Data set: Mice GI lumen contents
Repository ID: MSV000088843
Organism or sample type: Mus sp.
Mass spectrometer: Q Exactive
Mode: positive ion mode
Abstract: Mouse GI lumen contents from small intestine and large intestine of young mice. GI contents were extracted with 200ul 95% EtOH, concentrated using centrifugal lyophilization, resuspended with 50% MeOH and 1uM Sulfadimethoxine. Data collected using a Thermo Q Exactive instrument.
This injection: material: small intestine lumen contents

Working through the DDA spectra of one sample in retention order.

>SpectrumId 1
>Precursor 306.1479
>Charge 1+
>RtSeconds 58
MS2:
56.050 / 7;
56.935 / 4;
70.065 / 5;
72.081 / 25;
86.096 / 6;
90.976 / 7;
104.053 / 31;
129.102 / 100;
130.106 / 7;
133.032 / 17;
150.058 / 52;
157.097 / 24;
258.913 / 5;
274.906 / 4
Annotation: Level 3: related to the [M+H]+ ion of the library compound, CSCCC(NC(=O)C(N)C(C)C)C(=O)O, with +C2H3NO (+57.0215 Da). Likely C12H23N3O4S, observed as [M+H]+. The formula is firmer than the structure.

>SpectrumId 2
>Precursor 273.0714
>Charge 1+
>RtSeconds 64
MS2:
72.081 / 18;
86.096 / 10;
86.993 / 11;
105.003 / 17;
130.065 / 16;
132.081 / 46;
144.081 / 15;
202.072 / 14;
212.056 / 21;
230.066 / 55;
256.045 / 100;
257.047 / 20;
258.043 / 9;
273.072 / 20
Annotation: Level 4: C10H12N2O7 | [M+H]+.

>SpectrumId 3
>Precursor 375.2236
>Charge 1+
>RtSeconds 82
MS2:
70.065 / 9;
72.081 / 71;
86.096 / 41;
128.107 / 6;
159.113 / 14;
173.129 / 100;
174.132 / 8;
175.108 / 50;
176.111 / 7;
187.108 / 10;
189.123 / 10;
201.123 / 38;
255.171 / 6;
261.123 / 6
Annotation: Ion C16H31N4O6+, likely [M+H]+ of C16H30N4O6; structure open.
Possible structures for C16H30N4O6 [M+H]+ (probability): CCC(C)C(NC(=O)C(N)CO)C(=O)NC(C(=O)NCC(=O)O)C(C)C (in silico), p=7%; CC(C)CC(NC(=O)C(N)CO)C(=O)NC(C(=O)NCC(=O)O)C(C)C (in silico), p=5%; other, p=88%

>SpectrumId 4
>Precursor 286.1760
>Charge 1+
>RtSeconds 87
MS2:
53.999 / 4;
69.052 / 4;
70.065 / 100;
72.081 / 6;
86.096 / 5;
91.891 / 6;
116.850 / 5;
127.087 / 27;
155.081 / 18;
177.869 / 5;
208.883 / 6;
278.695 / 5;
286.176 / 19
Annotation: Ion C13H24N3O4+, likely [M+H]+ of C13H23N3O4; structure open.
Possible structures for C13H23N3O4 [M+H]+ (probability): Gly-Pro-Ile, CCC(C)C(NC(=O)C1CCCN1C(=O)CN)C(=O)O, p=15%; Gly-Pro-Leu, CC(C)CC(NC(=O)C1CCCN1C(=O)CN)C(=O)O, p=10%; other, p=75%

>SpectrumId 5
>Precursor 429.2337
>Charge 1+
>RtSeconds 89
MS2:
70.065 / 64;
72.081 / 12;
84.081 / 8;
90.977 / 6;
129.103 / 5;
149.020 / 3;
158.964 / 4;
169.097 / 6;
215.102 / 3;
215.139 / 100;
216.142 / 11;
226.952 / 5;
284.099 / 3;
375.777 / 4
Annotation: Ion C19H33N4O7+, likely [M+H]+ of C19H32N4O7; structure open. Likely class: Polypeptides.
Possible structures for C19H32N4O7 [M+H]+ (probability): CC(C)C(N)C(=O)NC(CC(=O)O)C(=O)N1CCCC1C(=O)NC(C(=O)O)C(C)C (in silico), p=22%; other, p=78%

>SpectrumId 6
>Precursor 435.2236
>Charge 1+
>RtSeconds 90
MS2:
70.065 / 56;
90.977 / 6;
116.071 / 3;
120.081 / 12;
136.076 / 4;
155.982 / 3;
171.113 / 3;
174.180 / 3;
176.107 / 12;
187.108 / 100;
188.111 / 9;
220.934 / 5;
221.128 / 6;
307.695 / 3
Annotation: Ion C21H31N4O6+, likely [M+H]+ of C21H30N4O6; structure open. Likely class: Polypeptides.
Possible structures for C21H30N4O6 [M+H]+ (probability): CC(NC(=O)C1CCCN1C(=O)C(Cc1ccccc1)NC(=O)C(N)C(C)O)C(=O)O (in silico), p=11%; CC(NC(=O)C1CCCN1C(=O)C(NC(=O)C(N)Cc1ccccc1)C(C)O)C(=O)O (in silico), p=5%; other, p=84%

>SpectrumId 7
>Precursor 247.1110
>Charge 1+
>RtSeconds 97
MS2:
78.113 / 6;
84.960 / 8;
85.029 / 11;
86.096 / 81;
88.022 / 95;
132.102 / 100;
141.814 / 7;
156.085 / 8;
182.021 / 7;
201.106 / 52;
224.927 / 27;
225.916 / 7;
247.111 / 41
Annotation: Ion C10H19N2O3S+, likely [M+H]+ of C10H18N2O3S; structure open. Likely class: Carboxylic acids and derivatives.
Possible structures for C10H18N2O3S [M+H]+ (probability): 3-methyl-2-(1,3-thiazolidine-4-carbonylamino)pentanoic acid, CCC(C)C(NC(=O)C1CSCN1)C(=O)O, p=14%; 4-methyl-2-(1,3-thiazolidine-4-carbonylamino)pentanoic acid, CC(C)CC(NC(=O)C1CSCN1)C(=O)O, p=5%; other, p=81%

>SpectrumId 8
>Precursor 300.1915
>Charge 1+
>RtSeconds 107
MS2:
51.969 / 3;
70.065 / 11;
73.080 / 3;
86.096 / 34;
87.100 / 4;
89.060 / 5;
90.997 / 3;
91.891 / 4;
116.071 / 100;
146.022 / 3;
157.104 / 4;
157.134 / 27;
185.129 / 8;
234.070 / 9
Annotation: Ion C14H26N3O4+, likely [M+H]+ of C14H25N3O4; structure open. Likely class: Carboxylic acids and derivatives.
Possible structures for C14H25N3O4 [M+H]+ (probability): Ala-Ile-Pro, CCC(C)C(NC(=O)C(C)N)C(=O)N1CCCC1C(=O)O, p=11%; Ala-Leu-Pro, CC(C)CC(NC(=O)C(C)N)C(=O)N1CCCC1C(=O)O, p=9%; other, p=80%
